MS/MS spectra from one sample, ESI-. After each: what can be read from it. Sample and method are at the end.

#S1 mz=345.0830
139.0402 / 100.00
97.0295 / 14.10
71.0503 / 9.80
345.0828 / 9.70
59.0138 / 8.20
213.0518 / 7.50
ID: Ion C14H17O10-, likely [M-H]- of C14H18O10; structure open. Class: Organooxygen compounds. Confidence 0.98. Collision energy 27.5.

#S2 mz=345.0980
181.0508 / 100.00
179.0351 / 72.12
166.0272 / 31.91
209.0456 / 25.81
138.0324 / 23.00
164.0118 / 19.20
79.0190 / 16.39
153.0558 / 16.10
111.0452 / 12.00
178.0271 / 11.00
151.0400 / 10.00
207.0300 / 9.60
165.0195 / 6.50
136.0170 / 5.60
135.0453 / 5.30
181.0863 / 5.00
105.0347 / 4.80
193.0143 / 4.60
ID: Ion C18H17O7-, likely [M-H]- of C18H18O7; structure open. Confidence 0.98. Collision energy 27.5.

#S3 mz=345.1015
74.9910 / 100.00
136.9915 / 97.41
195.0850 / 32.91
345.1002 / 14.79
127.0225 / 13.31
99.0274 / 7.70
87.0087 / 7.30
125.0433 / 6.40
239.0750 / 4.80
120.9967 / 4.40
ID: C15H21O7S- fits the precursor and fragments; [M-H]- of C15H22O7S. Structure not assigned. Collision energy 27.5.

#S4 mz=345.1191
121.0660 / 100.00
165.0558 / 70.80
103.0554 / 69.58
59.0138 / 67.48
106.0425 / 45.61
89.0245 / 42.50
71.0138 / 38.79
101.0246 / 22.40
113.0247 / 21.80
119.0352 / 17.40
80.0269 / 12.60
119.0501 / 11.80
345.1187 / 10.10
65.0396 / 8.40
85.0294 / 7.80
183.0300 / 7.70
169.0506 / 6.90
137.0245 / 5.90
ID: Ion C15H21O9-, likely [M-H]- of C15H22O9; structure open. Confidence 0.98. Collision energy 27.5.
Structure candidates for C15H22O9 [M-H]-, most likely first: aucubin, OCC1=CC(O)C2C=COC(OC3OC(CO)C(O)C(O)C3O)C12, p=22%; 8-epi-Grandifloric acid, O=C(O)C1CCC2C=COC(OC3OC(CO)C(O)C(O)C3O)C21, p=12%; not listed, p=66%

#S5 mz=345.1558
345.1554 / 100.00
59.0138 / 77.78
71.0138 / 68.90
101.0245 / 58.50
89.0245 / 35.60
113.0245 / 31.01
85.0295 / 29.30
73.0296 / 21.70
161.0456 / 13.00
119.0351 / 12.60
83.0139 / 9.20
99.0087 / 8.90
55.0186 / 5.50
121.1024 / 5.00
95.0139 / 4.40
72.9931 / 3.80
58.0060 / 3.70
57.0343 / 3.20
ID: Ion C16H25O8-, likely [M-H]- of C16H26O8; structure open. Confidence 0.99. Collision energy 27.5.

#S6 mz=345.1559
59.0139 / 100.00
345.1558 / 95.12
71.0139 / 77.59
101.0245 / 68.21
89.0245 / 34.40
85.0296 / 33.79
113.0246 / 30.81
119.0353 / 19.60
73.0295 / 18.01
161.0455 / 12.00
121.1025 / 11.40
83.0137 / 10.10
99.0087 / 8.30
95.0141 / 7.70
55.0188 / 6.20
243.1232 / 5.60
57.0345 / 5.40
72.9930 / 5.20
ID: Ion C16H25O8-, likely [M-H]- of C16H26O8; structure open. Confidence 0.99. Collision energy 27.5.

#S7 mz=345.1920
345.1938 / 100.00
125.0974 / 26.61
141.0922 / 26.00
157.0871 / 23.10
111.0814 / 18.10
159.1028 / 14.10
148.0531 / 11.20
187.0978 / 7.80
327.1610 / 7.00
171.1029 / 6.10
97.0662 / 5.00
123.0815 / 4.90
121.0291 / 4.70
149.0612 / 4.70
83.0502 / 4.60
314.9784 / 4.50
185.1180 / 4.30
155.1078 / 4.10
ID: Best ion formula, uncertain: C17H29O7-. Confidence 0.72. Collision energy 27.5.

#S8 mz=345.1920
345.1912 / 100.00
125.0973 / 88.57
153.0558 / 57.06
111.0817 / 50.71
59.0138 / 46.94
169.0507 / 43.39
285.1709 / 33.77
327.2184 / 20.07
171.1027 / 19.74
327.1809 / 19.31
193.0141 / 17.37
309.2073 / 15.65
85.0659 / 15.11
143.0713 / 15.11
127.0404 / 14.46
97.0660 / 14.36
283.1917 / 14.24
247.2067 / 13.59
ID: Composition C17H29O7-; not identified further. Confidence 0.99. Collision energy 27.5.

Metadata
Species named by the depositors: Callistemon rigidus
Mass spectrometer: Q Exactive
Project: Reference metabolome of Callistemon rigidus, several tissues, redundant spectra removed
